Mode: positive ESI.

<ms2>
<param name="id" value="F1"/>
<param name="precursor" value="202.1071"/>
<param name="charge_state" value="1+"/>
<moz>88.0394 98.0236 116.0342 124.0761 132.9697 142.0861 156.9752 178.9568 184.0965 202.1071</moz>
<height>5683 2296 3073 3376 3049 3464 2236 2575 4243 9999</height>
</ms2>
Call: The ion is C9H16NO4+. RT = 0.5 min.
Annotated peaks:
- m/z 202.1071 C9H16NO4+ (precursor)
- m/z 184.0965 C9H14NO3+ loss of H2O
- m/z 142.0861 C7H12NO2+ loss of C2H4O2
- m/z 124.0761 C7H10NO+ loss of C2H6O3
- m/z 116.0342 C4H6NO3+ loss of C5H10O
- m/z 98.0236 C4H4NO2+
- m/z 88.0394 C3H6NO2+

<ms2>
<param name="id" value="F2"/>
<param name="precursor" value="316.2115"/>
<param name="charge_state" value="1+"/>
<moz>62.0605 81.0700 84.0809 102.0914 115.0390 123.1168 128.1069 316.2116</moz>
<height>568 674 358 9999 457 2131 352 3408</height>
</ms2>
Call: Ion C16H30NO5+, likely [M+H]+ of C16H29NO5; structure open. RT = 2.1 min.
Annotated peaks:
- m/z 316.2116 C16H30NO5+ (precursor)
- m/z 123.1168 C9H15+
- m/z 115.0390 C5H7O3+
- m/z 102.0914 C5H12NO+
- m/z 81.0700 C6H9+
- m/z 62.0605 C2H8NO+
Ranked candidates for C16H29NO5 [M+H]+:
- COC(=O)CCC(=O)OCCN1C(C)(C)CC(O)CC1(C)C, p=0.11
- CC1(C)CC(OC(=O)CCCC(=O)O)CC(C)(C)N1CCO (in silico), p=0.03
- COC(=O)CCC(=O)OC1CC(C)(C)N(CCO)C(C)(C)C1 (in silico), p=0.03
- none of these, p=0.83

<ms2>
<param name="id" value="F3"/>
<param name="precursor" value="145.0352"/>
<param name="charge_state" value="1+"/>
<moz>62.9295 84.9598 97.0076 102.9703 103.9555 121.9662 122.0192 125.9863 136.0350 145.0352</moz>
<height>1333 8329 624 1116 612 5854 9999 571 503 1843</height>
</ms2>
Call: Not annotated. RT = 0.8 min

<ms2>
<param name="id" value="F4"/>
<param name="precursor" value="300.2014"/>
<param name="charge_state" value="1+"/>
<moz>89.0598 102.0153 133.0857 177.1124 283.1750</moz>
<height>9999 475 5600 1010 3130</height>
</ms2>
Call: [M+NH4]+ of C12H26O7: Hexaethylene glycol, OCCOCCOCCOCCOCCOCCO. Class: Organooxygen compounds. RT = 1.7 min.
Annotated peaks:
- m/z 283.1750 C12H27O7+ loss of NH3
- m/z 133.0857 C6H13O3+ from *CCOCCOCCO
- m/z 89.0598 C4H9O2+ from *CCOCCO
Ranked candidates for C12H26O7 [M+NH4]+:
- Hexaethylene glycol, OCCOCCOCCOCCOCCOCCO, p=0.94
- none of these, p=0.06

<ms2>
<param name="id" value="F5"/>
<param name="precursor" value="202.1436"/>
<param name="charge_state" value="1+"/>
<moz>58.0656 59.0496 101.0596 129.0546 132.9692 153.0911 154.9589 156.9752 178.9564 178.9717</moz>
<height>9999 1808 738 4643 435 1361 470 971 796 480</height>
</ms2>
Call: The ion is C10H20NO3+. RT = 1.0 min.
Annotated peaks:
- m/z 153.0911 C9H13O2+ loss of CH7NO
- m/z 129.0546 C6H9O3+ loss of C4H11N
- m/z 101.0596 C5H9O2+
- m/z 59.0496 C3H7O+
- m/z 58.0656 C3H8N+

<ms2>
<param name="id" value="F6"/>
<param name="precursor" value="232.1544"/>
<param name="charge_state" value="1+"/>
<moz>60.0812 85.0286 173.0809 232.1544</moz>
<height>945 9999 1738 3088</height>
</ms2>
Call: Lipid: CAR 4:0 (C11H21NO4, [M+H]+). Branching and the place of the chain on the backbone are not determined. RT = 0.6 min.
Annotated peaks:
- m/z 232.1544 C11H22NO4+ (precursor)
- m/z 173.0809 C8H13O4+ loss of C3H9N
- m/z 85.0286 C4H5O2+
- m/z 60.0812 C3H10N+

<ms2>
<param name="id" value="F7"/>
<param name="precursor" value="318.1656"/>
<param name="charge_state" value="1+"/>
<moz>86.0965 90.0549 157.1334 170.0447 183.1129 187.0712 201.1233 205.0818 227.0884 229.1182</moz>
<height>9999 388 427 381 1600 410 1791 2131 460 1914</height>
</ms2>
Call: Ion C13H24N3O6+, likely [M+H]+ of C13H23N3O6; structure open. RT = 0.5 min.
Annotated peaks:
- m/z 229.1182 C10H17N2O4+ loss of C3H7NO2
- m/z 205.0818 C7H13N2O5+
- m/z 201.1233 C9H17N2O3+
- m/z 187.0712 C7H11N2O4+
- m/z 183.1129 C9H15N2O2+
- m/z 157.1334 C8H17N2O+
- m/z 86.0965 C5H12N+
Ranked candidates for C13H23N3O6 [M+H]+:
- Ile-Asp-Ala, CCC(C)C(N)C(=O)NC(CC(=O)O)C(=O)NC(C)C(=O)O, p=0.43
- Leu-Asp-Ala, CC(C)CC(N)C(=O)NC(CC(=O)O)C(=O)NC(C)C(=O)O, p=0.09
- none of these, p=0.48

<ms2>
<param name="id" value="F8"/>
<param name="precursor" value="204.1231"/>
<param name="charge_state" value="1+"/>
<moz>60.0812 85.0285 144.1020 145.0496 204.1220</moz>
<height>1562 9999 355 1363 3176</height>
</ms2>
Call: The ion is C9H18NO4+. RT = 0.3 min.
Annotated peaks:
- m/z 204.1220 C9H18NO4+ (precursor)
- m/z 145.0496 C6H9O4+ loss of C3H9N
- m/z 85.0285 C4H5O2+
- m/z 60.0812 C3H10N+

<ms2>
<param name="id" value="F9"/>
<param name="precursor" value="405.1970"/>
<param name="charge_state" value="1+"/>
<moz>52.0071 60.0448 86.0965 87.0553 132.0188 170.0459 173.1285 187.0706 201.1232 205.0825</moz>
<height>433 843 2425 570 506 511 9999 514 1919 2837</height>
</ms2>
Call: Ion C16H29N4O8+, likely [M+H]+ of C16H28N4O8; structure open. Class: Polypeptides. RT = 0.7 min.
Annotated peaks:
- m/z 205.0825 C7H13N2O5+
- m/z 201.1232 C9H17N2O3+
- m/z 187.0706 C7H11N2O4+
- m/z 173.1285 C8H17N2O2+
- m/z 87.0553 C3H7N2O+
- m/z 86.0965 C5H12N+
- m/z 60.0448 C2H6NO+
Ranked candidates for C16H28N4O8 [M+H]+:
- CC(C)CC(NC(=O)C(N)CO)C(=O)NC(CC(=O)O)C(=O)NC(C)C(=O)O (in silico), p=0.17
- none of these, p=0.83

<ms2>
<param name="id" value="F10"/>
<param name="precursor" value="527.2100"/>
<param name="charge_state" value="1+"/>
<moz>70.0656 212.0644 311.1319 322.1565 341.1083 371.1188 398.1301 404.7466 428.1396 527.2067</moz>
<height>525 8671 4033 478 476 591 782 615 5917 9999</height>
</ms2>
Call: Ion C19H32N6NaO10+, likely [M+Na]+ of C19H32N6O10; structure open. RT = 0.4 min.
Annotated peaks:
- m/z 527.2067 C19H32N6NaO10+ (precursor)
- m/z 398.1301 C15H20N5O8+
- m/z 212.0644 C6H11N3NaO4+
- m/z 70.0656 C4H8N+

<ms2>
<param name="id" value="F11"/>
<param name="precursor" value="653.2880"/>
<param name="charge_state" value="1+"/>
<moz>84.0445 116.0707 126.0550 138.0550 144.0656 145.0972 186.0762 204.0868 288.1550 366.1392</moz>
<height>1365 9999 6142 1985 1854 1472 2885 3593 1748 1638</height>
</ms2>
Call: Ion C26H45N4O15+, likely [M+H]+ of C26H44N4O15; structure open. RT = 0.4 min.
Annotated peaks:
- m/z 366.1392 C14H24NO10+
- m/z 288.1550 C12H22N3O5+
- m/z 204.0868 C8H14NO5+
- m/z 186.0762 C8H12NO4+
- m/z 145.0972 C6H13N2O2+
- m/z 144.0656 C6H10NO3+
- m/z 138.0550 C7H8NO2+
- m/z 126.0550 C6H8NO2+
- m/z 116.0707 C5H10NO2+
- m/z 84.0445 C4H6NO+
Ranked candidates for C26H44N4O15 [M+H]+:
- CC(=O)NC1C(OC(C)C(N)C(=O)NC(C)C(=O)N2CCCC2C(=O)O)OC(CO)C(O)C1OC1OC(CO)C(O)C(O)C1O (in silico), p=0.18
- none of these, p=0.82

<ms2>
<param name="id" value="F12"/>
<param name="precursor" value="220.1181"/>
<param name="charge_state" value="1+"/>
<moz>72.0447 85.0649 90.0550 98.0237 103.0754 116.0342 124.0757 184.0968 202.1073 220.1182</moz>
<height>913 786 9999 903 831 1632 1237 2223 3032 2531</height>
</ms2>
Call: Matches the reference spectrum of pantothenic acid. Formula C9H17NO5, ion [M+H]+, structure CC(C)(CO)C(O)C(=O)NCCC(=O)O. RT = 0.5 min.
Annotated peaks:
- m/z 220.1182 C9H18NO5+ (precursor)
- m/z 202.1073 C9H16NO4+ loss of H2O
- m/z 184.0968 C9H14NO3+ loss of 2 H2O
- m/z 124.0757 C7H10NO+ loss of C2H8O4
- m/z 116.0342 C4H6NO3+ from *C(=O)NCCC(=O)O
- m/z 103.0754 C5H11O2+ from *C(O)C(C)(C)CO
- m/z 98.0237 C4H4NO2+
- m/z 90.0550 C3H8NO2+
- m/z 85.0649 C5H9O+
- m/z 72.0447 C3H6NO+

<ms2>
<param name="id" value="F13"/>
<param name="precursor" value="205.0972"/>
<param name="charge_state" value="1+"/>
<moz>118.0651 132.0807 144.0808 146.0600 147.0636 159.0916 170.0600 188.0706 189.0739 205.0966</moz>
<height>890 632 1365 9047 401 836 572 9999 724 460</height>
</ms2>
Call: [M+H]+ of Tryptophan (C11H12N2O2); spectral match. NC(Cc1c[nH]c2ccccc12)C(=O)O The isomer O=C(O)CNCc1c[nH]c2ccccc12 fits about as well. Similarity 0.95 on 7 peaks. RT = 1.1 min.
Annotated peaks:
- m/z 205.0966 C11H13N2O2+ (precursor)
- m/z 188.0706 C11H10NO2+ loss of NH3
- m/z 170.0600 C11H8NO+ loss of H2O + NH3
- m/z 159.0916 C10H11N2+ loss of CH2O2
- m/z 146.0600 C9H8NO+ loss of C2H5NO
- m/z 144.0808 C10H10N+ loss of CH3NO2
- m/z 132.0807 C9H10N+ loss of C2H3NO2
- m/z 118.0651 C8H8N+ loss of C3H5NO2

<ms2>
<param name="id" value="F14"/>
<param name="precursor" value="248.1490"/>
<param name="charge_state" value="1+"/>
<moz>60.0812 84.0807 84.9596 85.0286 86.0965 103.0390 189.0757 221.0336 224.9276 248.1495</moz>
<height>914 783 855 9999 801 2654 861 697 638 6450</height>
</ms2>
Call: [M+H]+ of CAR 4:0;O, C11H21NO5 (rule-based lipid annotation). Only the carbons, unsaturation and extra oxygens of the chain are known. RT = 0.4 min.
Annotated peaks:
- m/z 248.1495 C11H22NO5+ (precursor)
- m/z 189.0757 C8H13O5+ loss of C3H9N
- m/z 103.0390 C4H7O3+
- m/z 86.0965 C5H12N+
- m/z 85.0286 C4H5O2+
- m/z 84.0807 C5H10N+
- m/z 60.0812 C3H10N+

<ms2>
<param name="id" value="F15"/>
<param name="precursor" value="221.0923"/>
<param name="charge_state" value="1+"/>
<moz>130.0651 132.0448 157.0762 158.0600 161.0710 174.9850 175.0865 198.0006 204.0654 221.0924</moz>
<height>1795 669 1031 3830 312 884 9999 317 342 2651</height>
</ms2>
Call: Ion C11H13N2O3+, likely [M+H]+ of C11H12N2O3; structure open. RT = 0.9 min.
Annotated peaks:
- m/z 221.0924 C11H13N2O3+ (precursor)
- m/z 175.0865 C10H11N2O+ loss of CH2O2
- m/z 158.0600 C10H8NO+ loss of CH5NO2
- m/z 157.0762 C10H9N2+ loss of CH2O2 + H2O
- m/z 132.0448 C8H6NO+ loss of C3H7NO2
- m/z 130.0651 C9H8N+ loss of C2H5NO3
Ranked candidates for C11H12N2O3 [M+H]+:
- Oxindolylalanine, NC(CC1C(=O)Nc2ccccc21)C(=O)O, p=0.59
- O=C(O)C1CC2c3ccccc3NOC2N1, p=0.04
- 2-(3-amino-2-oxo-3,4-dihydro-1H-quinolin-4-yl)acetic acid, NC1C(=O)Nc2ccccc2C1CC(=O)O, p=0.04
- O=C(O)C1CC2(O)c3ccccc3NC2N1, p=0.03
- none of these, p=0.30

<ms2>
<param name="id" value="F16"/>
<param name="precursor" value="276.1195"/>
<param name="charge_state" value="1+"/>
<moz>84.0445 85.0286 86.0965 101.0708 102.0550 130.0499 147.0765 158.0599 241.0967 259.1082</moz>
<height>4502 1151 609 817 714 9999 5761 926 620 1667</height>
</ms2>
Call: The ion is C10H18N3O6+. RT = 0.4 min.
Annotated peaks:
- m/z 147.0765 C5H11N2O3+
- m/z 130.0499 C5H8NO3+
- m/z 102.0550 C4H8NO2+
- m/z 101.0708 C4H9N2O+
- m/z 86.0965 C5H12N+
- m/z 85.0286 C4H5O2+
- m/z 84.0445 C4H6NO+

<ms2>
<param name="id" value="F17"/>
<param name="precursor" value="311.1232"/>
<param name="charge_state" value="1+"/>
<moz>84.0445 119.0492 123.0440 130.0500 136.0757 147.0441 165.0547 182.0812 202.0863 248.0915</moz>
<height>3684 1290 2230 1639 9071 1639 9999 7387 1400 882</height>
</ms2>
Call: Glutamyltyrosine, C14H18N2O6, [M+H]+, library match (level 2). SMILES NC(CCC(=O)NC(Cc1ccc(O)cc1)C(=O)O)C(=O)O. RT = 0.5 min.
Annotated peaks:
- m/z 248.0915 C13H14NO4+ loss of CH5NO2
- m/z 202.0863 C12H12NO2+
- m/z 182.0812 C9H12NO3+ from *NC(Cc1ccc(O)cc1)C(=O)O
- m/z 165.0547 C9H9O3+ from *C(Cc1ccc(O)cc1)C(=O)O
- m/z 147.0441 C9H7O2+
- m/z 136.0757 C8H10NO+ tyrosine immonium
- m/z 130.0500 C5H8NO3+ from *C(=O)CCC(N)C(=O)O
- m/z 123.0440 C7H7O2+
- m/z 119.0492 C8H7O+
- m/z 84.0445 C4H6NO+

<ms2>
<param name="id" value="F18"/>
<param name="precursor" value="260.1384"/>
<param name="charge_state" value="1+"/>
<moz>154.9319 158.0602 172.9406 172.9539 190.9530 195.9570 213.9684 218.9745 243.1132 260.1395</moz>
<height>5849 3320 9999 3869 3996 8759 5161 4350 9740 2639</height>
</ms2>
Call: No annotation. RT = 0.7 min

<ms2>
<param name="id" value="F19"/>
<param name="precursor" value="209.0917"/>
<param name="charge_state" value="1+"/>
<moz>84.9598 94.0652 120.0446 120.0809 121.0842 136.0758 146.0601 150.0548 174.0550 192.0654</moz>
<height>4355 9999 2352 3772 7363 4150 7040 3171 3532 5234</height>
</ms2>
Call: [M+H]+ of C10H12N2O3: Kynurenine, Nc1ccccc1C(=O)CC(N)C(=O)O. RT = 0.5 min.
Annotated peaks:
- m/z 192.0654 C10H10NO3+ loss of NH3
- m/z 174.0550 C10H8NO2+ loss of H2O + NH3
- m/z 150.0548 C8H8NO2+ loss of C2H5NO
- m/z 146.0601 C9H8NO+ loss of CH5NO2
- m/z 136.0758 C8H10NO+ from *CC(=O)c1ccccc1N
- m/z 120.0809 C8H10N+ loss of C2H3NO3
- m/z 120.0446 C7H6NO+ from *C(=O)c1ccccc1N
- m/z 94.0652 C6H8N+ from *c1ccccc1N
Ranked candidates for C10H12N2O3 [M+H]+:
- Kynurenine, Nc1ccccc1C(=O)CC(N)C(=O)O, p=0.95
- none of these, p=0.05

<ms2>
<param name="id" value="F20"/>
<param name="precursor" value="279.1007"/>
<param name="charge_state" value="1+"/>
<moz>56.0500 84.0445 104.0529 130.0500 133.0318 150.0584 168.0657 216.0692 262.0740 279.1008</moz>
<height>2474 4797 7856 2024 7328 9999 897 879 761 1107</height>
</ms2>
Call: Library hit: gamma-Glutamylmethionine; C10H18N2O5S; [M+H]+; CSCCC(NC(=O)CCC(N)C(=O)O)C(=O)O. RT = 0.5 min.
Annotated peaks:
- m/z 279.1008 C10H19N2O5S+ (precursor)
- m/z 262.0740 C10H16NO5S+ loss of NH3
- m/z 216.0692 C9H14NO3S+ loss of CH5NO2
- m/z 168.0657 C8H10NO3+
- m/z 150.0584 C5H12NO2S+ from *NC(CCSC)C(=O)O
- m/z 133.0318 C5H9O2S+ from *C(CCSC)C(=O)O
- m/z 130.0500 C5H8NO3+ from *C(=O)CCC(N)C(=O)O
- m/z 104.0529 C4H10NS+
- m/z 84.0445 C4H6NO+
- m/z 56.0500 C3H6N+

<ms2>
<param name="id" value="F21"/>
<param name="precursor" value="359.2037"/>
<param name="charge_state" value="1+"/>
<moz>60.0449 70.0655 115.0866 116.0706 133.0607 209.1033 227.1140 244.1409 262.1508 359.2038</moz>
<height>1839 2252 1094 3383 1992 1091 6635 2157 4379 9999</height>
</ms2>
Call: Ion C14H27N6O5+, likely [M+H]+ of C14H26N6O5; structure open. RT = 0.4 min.
Annotated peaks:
- m/z 359.2038 C14H27N6O5+ (precursor)
- m/z 262.1508 C9H20N5O4+ loss of C5H7NO
- m/z 244.1409 C9H18N5O3+
- m/z 227.1140 C9H15N4O3+
- m/z 209.1033 C9H13N4O2+
- m/z 133.0607 C4H9N2O3+
- m/z 116.0706 C5H10NO2+
- m/z 115.0866 C5H11N2O+
- m/z 70.0655 C4H8N+
- m/z 60.0449 C2H6NO+
Ranked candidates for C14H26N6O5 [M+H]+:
- Ser-Arg-Pro, NC(N)=NCCCC(NC(=O)C(N)CO)C(=O)N1CCCC1C(=O)O, p=0.48
- none of these, p=0.52

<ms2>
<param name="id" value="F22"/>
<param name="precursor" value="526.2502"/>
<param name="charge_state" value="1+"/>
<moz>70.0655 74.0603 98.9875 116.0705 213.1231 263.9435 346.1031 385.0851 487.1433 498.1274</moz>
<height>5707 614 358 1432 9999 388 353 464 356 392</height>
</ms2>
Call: Ion C23H36N5O9+, likely [M+H]+ of C23H35N5O9; structure open. RT = 1.4 min.
Annotated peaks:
- m/z 213.1231 C10H17N2O3+
- m/z 116.0705 C5H10NO2+
- m/z 74.0603 C3H8NO+
- m/z 70.0655 C4H8N+

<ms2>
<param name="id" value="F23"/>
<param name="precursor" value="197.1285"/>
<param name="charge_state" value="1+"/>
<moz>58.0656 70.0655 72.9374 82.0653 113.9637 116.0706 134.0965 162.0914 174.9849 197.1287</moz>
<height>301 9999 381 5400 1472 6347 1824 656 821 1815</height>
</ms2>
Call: The ion is C10H17N2O2+. RT = 0.9 min.
Annotated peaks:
- m/z 197.1287 C10H17N2O2+ (precursor)
- m/z 162.0914 C10H12NO+ loss of H2O + NH3
- m/z 134.0965 C9H12N+ loss of CH5NO2
- m/z 116.0706 C5H10NO2+ loss of C5H7N
- m/z 82.0653 C5H8N+
- m/z 70.0655 C4H8N+

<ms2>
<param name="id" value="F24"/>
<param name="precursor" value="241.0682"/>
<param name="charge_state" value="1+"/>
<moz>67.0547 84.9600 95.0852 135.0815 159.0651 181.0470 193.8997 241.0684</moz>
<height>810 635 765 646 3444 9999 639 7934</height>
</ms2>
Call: [M+Na]+ of C9H14O6: triacetin, CC(=O)OCC(COC(C)=O)OC(C)=O, or an isomer much like it. RT = 1.6 min.
Annotated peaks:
- m/z 241.0684 C9H14NaO6+ (precursor)
- m/z 181.0470 C7H10NaO4+ loss of C2H4O2
- m/z 159.0651 C7H11O4+ loss of C2H3NaO2
- m/z 95.0852 C7H11+
- m/z 67.0547 C5H7+
Ranked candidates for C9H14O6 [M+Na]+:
- triacetin, CC(=O)OCC(COC(C)=O)OC(C)=O, p=0.44
- none of these, p=0.56

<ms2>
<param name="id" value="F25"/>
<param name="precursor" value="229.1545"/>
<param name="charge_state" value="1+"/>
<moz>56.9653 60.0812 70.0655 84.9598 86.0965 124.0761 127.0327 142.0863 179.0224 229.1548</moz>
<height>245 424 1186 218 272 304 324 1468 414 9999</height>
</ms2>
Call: The ion is C11H21N2O3+. RT = 0.4 min.
Annotated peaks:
- m/z 229.1548 C11H21N2O3+ (precursor)
- m/z 142.0863 C7H12NO2+ loss of C4H9NO
- m/z 124.0761 C7H10NO+
- m/z 86.0965 C5H12N+
- m/z 70.0655 C4H8N+
- m/z 60.0812 C3H10N+
Ranked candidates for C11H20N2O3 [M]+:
- Tmap, CC(C(=O)N1CCCC1C(=O)[O-])[N+](C)(C)C, p=0.27
- none of these, p=0.73

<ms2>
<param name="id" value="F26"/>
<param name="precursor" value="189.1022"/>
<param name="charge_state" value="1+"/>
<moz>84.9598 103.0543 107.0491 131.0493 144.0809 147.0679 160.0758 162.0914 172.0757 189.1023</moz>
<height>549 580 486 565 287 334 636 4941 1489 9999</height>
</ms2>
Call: The ion is C11H13N2O+. RT = 0.5 min.
Annotated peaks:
- m/z 189.1023 C11H13N2O+ (precursor)
- m/z 172.0757 C11H10NO+ loss of NH3
- m/z 162.0914 C10H12NO+ loss of HCN
- m/z 160.0758 C10H10NO+ loss of CH3N
- m/z 144.0809 C10H10N+ loss of CH3NO
- m/z 131.0493 C9H7O+ loss of C2H6N2
- m/z 107.0491 C7H7O+ loss of C4H6N2
- m/z 103.0543 C8H7+ loss of C3H6N2O

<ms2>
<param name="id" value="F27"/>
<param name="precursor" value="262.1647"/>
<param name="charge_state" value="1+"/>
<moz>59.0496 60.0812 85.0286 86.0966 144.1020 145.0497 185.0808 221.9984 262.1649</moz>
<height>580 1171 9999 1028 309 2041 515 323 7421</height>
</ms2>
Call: Fragments are those of a acylcarnitine. Mass fits CAR 5:0;O, C12H23NO5, as [M+H]+. RT = 0.4 min.
Annotated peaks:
- m/z 262.1649 C12H24NO5+ (precursor)
- m/z 185.0808 C9H13O4+ loss of C3H11NO
- m/z 145.0497 C6H9O4+
- m/z 86.0966 C5H12N+
- m/z 85.0286 C4H5O2+
- m/z 60.0812 C3H10N+
- m/z 59.0496 C3H7O+

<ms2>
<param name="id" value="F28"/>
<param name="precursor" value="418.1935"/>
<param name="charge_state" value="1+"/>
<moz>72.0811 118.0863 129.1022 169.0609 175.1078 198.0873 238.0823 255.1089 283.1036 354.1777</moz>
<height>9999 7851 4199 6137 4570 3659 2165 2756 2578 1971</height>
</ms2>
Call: Ion C16H28N5O8+, likely [M+H]+ of C16H27N5O8; structure open. RT = 0.4 min.
Annotated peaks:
- m/z 354.1777 C15H24N5O5+ loss of CH2O2 + H2O
- m/z 283.1036 C11H15N4O5+
- m/z 255.1089 C10H15N4O4+
- m/z 238.0823 C10H12N3O4+
- m/z 198.0873 C8H12N3O3+
- m/z 175.1078 C7H15N2O3+
- m/z 169.0609 C7H9N2O3+
- m/z 129.1022 C6H13N2O+
- m/z 118.0863 C5H12NO2+
- m/z 72.0811 C4H10N+
Ranked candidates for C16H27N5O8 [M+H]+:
- CC(C)C(NC(=O)CNC(=O)CNC(=O)CNC(=O)C(N)CCC(=O)O)C(=O)O (in silico), p=0.21
- none of these, p=0.79

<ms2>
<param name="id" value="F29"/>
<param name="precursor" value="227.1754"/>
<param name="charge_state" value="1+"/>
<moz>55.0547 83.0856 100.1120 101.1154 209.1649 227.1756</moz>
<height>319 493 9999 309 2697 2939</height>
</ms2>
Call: The ion is C12H23N2O2+. RT = 1.2 min.
Annotated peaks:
- m/z 227.1756 C12H23N2O2+ (precursor)
- m/z 209.1649 C12H21N2O+ loss of H2O
- m/z 100.1120 C6H14N+
- m/z 83.0856 C6H11+

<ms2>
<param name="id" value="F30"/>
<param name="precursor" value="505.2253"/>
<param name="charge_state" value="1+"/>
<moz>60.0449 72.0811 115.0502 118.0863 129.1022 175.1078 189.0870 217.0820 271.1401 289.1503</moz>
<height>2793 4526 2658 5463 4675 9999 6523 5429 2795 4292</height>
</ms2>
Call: Ion C19H33N6O10+, likely [M+H]+ of C19H32N6O10; structure open. RT = 0.4 min.
Annotated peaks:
- m/z 289.1503 C11H21N4O5+
- m/z 271.1401 C11H19N4O4+
- m/z 217.0820 C8H13N2O5+
- m/z 189.0870 C7H13N2O4+
- m/z 175.1078 C7H15N2O3+
- m/z 129.1022 C6H13N2O+
- m/z 118.0863 C5H12NO2+
- m/z 115.0502 C4H7N2O2+
- m/z 72.0811 C4H10N+
- m/z 60.0449 C2H6NO+
Ranked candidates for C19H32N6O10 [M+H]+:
- CC(C)C(NC(=O)CNC(=O)CNC(=O)CNC(=O)C(CCC(=O)O)NC(=O)C(N)CO)C(=O)O (in silico), p=0.19
- none of these, p=0.81

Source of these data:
Source: Mus musculus
MS platform: Q Exactive
Run details: strain: C57BL/6N; material: serum; treatment: sleep deprivation; method: C18 reverse phase, positive mode, Q Exactive; extract: methanol-water (4:1)
Dataset: ONR Primary - plasma
